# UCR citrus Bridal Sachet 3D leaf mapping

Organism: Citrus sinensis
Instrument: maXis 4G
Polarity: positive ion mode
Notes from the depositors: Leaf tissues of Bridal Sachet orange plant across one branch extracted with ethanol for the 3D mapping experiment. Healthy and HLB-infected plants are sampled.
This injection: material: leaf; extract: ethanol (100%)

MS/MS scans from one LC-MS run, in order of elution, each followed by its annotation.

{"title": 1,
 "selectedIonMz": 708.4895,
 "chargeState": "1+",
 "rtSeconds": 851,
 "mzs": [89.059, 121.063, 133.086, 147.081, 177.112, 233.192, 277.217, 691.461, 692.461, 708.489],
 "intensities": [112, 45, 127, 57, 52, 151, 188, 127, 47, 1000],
 "ann": ["C4H9O2+", "C8H9O+", "C6H13O3+", "C10H11O+", "C8H17O4+", "", "C18H29O2+", "C36H67O12+ loss of NH3", "C35H66NO12+ loss of CH4", ""]}
-> Composition C36H70NO12+; not identified further. (p = 0.98)

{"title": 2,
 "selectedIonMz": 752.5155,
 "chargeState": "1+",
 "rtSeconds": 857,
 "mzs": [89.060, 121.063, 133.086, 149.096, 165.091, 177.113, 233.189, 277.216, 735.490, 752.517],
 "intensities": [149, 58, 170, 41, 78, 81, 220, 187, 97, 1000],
 "ann": ["C4H9O2+", "C8H9O+", "C6H13O3+", "C10H13O+", "C10H13O2+", "", "", "C18H29O2+", "C38H71O13+ loss of NH3", "precursor"]}
-> Composition C38H74NO13+; not identified further. (p = 0.99)

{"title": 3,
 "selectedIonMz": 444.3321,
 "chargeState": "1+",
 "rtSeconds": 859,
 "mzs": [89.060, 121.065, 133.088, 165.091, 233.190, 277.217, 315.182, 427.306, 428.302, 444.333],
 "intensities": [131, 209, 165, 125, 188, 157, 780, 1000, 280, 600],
 "ann": ["", "C8H9O+", "", "C10H13O2+", "", "", "C16H27O6+", "C24H43O6+ loss of NH3", "C23H42NO6+ loss of CH4", "precursor"]}
-> Composition C24H46NO6+; not identified further. (p = 1.00)

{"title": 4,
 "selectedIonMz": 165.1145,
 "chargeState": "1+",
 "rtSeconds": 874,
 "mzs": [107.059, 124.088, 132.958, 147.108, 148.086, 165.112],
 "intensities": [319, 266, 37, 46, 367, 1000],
 "ann": ["C6H7N2+ loss of C2H6N2", "C6H10N3+ loss of C2H3N", "", "", "C8H10N3+ loss of NH3", "precursor"]}
-> Composition C8H13N4+; not identified further. (p = 1.00)

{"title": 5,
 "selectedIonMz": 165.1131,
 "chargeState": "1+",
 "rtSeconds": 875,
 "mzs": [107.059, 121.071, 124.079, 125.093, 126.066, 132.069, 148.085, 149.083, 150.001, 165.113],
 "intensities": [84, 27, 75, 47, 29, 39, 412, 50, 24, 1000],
 "ann": ["C6H7N2+ loss of C2H6N2", "", "", "", "", "", "C8H10N3+ loss of NH3", "C7H9N4+ loss of CH4", "", "precursor"]}
-> C8H13N4+; most likely C8H12N4 as [M+H]+. No structure assigned. (p = 0.73).
Possible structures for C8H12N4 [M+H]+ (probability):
  11% cyclooctane-1,3,5,7-tetraimine, N=C1CC(=N)CC(=N)CC(=N)C1
  4% 1-(5,6-dimethylpyridazin-3-yl)ethylidenehydrazine, CC(=NN)c1cc(C)c(C)nn1
  85% not listed

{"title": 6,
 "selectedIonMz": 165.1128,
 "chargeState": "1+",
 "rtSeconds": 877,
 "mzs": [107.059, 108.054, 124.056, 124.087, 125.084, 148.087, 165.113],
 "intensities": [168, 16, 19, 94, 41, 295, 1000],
 "ann": ["C6H7N2+ loss of C2H6N2", "C5H6N3+ loss of C3H7N", "", "C6H10N3+ loss of C2H3N", "", "C8H10N3+ loss of NH3", "precursor"]}
-> Composition C8H13N4+; not identified further. (p = 1.00)
